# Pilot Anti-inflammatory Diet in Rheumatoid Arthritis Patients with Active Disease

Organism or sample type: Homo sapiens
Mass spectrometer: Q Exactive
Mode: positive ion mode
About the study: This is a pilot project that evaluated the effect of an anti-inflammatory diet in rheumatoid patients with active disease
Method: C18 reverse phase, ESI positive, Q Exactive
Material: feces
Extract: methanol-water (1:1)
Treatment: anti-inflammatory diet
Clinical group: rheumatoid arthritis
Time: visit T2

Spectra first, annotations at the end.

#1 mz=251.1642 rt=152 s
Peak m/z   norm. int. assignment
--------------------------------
81.0705    0.27       C6H9+
93.0705    0.16       C7H9+
95.0498    0.22       C6H7O+
95.0860    0.27       C7H11+
99.0810    0.10       C6H11O+
105.0701   0.20       C8H9+
107.0858   0.32       C8H11+
109.0649   0.16       C7H9O+
109.1013   0.17       C8H13+
119.0857   0.20       C9H11+
121.1013   0.20       C9H13+
131.0856   0.11       C10H11+
133.1010   0.23       C10H13+
135.0805   0.10       C9H11O+
145.1011   0.26       C11H13+
147.1168   0.20       C11H15+
149.1328   0.10       C11H17+
159.1168   0.14       C12H15+
163.1480   0.12       C12H19+
173.1326   0.28       C13H17+
187.1480   0.34       C14H19+
191.1432   0.11       C13H19O+
193.1222   0.10       C12H17O2+
205.1586   1.00       C14H21O+
215.1431   0.20       C15H19O+
223.1696   0.12       C14H23O2+
233.1536   0.52       C15H21O2+
251.1643   0.51       precursor
#2 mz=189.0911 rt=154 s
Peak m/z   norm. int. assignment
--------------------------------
67.0550    0.04       C5H7+
79.0549    0.03
86.0607    0.02
91.0547    0.17       C7H7+
105.0702   0.11       C8H9+
117.0701   0.13       C9H9+
119.0857   0.09       C9H11+
128.0622   0.05
129.0702   0.02
133.0650   0.08       C9H9O+
133.1012   0.19       C10H13+
143.0855   0.26       C11H11+
145.1013   0.06       C11H13+
147.0805   0.06       C10H11O+
153.0700   0.02
161.0605   0.02
161.0961   1.00       C11H13O+
171.0804   0.08       C12H11O+
189.0909   0.59       precursor
#3 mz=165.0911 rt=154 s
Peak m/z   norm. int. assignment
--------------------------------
91.0547    0.27       C7H7+
93.0703    0.03
119.0857   1.00       C9H11+
137.0961   0.26       C9H13O+
147.0440   0.03
147.0803   0.06       C10H11O+
165.0908   0.08       precursor
#4 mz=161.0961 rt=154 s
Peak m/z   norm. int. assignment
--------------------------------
55.0185    0.02
55.0550    0.01
67.0549    0.07       C5H7+
79.0548    0.06       C6H7+
91.0548    0.66       C7H7+
93.0704    0.02
95.0494    0.02
105.0703   0.37       C8H9+
107.0496   0.02
115.0543   0.04       C9H7+
117.0702   0.40       C9H9+
119.0858   0.65       C9H11+
128.0621   0.06
131.0856   0.05       C10H11+
133.0654   0.04       C9H9O+
133.1013   0.44       C10H13+
143.0855   0.13       C11H11+
161.0961   1.00       precursor
#5 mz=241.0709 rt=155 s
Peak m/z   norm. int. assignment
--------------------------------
55.0550    0.03
69.0341    0.04       C4H5O+
70.0658    0.05
84.0452    0.03
84.0813    0.07
86.0969    0.02
95.0497    0.31       C6H7O+
107.0864   0.02
109.0768   0.02
121.0289   0.04
123.0080   0.07
123.0442   0.13       C7H7O2+
139.0390   0.03
141.0547   0.04
149.0233   0.20       C8H5O3+
153.0550   0.05       C8H9O3+
155.0339   0.60       C7H7O4+
155.0702   0.03
167.0339   0.71       C8H7O4+
170.0926   0.02
181.0495   0.73       C9H9O4+
186.8633   0.02
195.1135   0.08
195.1382   0.03
197.0446   0.08       C9H9O5+
199.0602   1.00       C9H11O5+
209.0447   0.15       C10H9O5+
241.0680   0.14
#6 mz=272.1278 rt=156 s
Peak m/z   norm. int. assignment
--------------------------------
55.0550    0.12       C4H7+
68.9078    0.02
70.0658    0.05       C4H8N+
72.0815    0.03       C4H10N+
83.0497    0.05       C5H7O+
84.0813    0.08       C5H10N+
86.0971    0.06       C5H12N+
101.0603   0.20       C5H9O2+
126.0914   0.05       C7H12NO+
156.0116   0.06
157.0146   0.05
172.0756   0.69       C11H10NO+
212.0709   0.09       C13H10NO2+
226.0869   0.11       C14H12NO2+
243.0631   0.02
254.0825   0.06
272.1281   1.00       precursor
#7 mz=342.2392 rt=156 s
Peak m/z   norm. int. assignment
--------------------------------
70.0658    0.99       C4H8N+
72.0814    0.05       C4H10N+
84.0813    0.06       C5H10N+
86.0970    0.33       C5H12N+
98.0603    0.03       C5H8NO+
114.0554   0.04
116.0708   0.02       C5H10NO2+
120.0814   0.03
130.0860   0.02
183.1493   0.23       C10H19N2O+
211.1440   0.17       C11H19N2O2+
229.1546   1.00       C11H21N2O3+
242.1179   0.03
265.0852   0.06
297.1115   0.05
342.2392   0.14       precursor
#8 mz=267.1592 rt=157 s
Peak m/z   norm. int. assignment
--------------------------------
81.0705    0.13       C6H9+
95.0496    0.09       C6H7O+
95.0860    0.12       C7H11+
105.0703   0.13       C8H9+
107.0859   0.19       C8H11+
109.0651   0.36       C7H9O+
119.0858   0.20       C9H11+
121.0650   0.12       C8H9O+
121.1013   0.14       C9H13+
123.0807   0.11       C8H11O+
133.1012   0.09       C10H13+
145.1011   0.22       C11H13+
147.1168   0.20       C11H15+
149.0961   0.26       C10H13O+
159.1168   0.09       C12H15+
161.1325   0.20       C12H17+
163.1117   0.23       C11H15O+
189.1274   0.32       C13H17O+
191.1066   0.63       C12H15O2+
203.1429   0.19       C14H19O+
205.1222   0.12       C13H17O2+
207.1379   0.32       C13H19O2+
209.1172   0.28       C12H17O3+
219.1380   0.16       C14H19O2+
221.1535   0.11       C14H21O2+
231.1379   0.21       C15H19O2+
249.1484   0.32       C15H21O3+
267.1587   1.00       precursor

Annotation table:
1 (251.1642): Ion C15H23O3+, likely [M+H]+ of C15H22O3; structure open.
2 (189.0911): Composition C12H13O2+; not identified further.
Chance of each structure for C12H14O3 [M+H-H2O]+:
7-(5-oxocyclopenten-1-yl)hept-5-ynoic acid, O=C(O)CCCC#CCC1=CCCC1=O: 0.07
9-butylidene-8,10-dioxatricyclo[4.3.1.01,6]dec-4-en-7-one, CCCC=C1OC(=O)C23C=CCCC12O3: 0.03
something else: 0.90
3 (165.0911): Composition C10H13O2+; not identified further.
4 (161.0961): Composition C11H13O+; not identified further. May be an in-source fragment of 2.
5 (241.0709): Ion C11H13O6+, likely [M+H]+ of C11H12O6; structure open.
Chance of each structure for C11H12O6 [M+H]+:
4-Acetoxy-3,5-dimethoxybenzoic acid, COc1cc(C(=O)O)cc(OC)c1OC(C)=O: 0.07
COC1=CC(=O)C(COC(C)=O)=C(OC)C1=O: 0.04
something else: 0.89
6 (272.1278): Composition C16H18NO3+; not identified further.
7 (342.2392): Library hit: diprotin A; C17H31N3O4; [M+H]+; CCC(C)C(N)C(=O)N1CCCC1C(=O)NC(C(=O)O)C(C)CC. No standard was run, so an isomer is possible. Belongs to Organic acids and derivatives > Carboxylic acids and derivatives.
8 (267.1592): Composition C15H23O4+; not identified further.
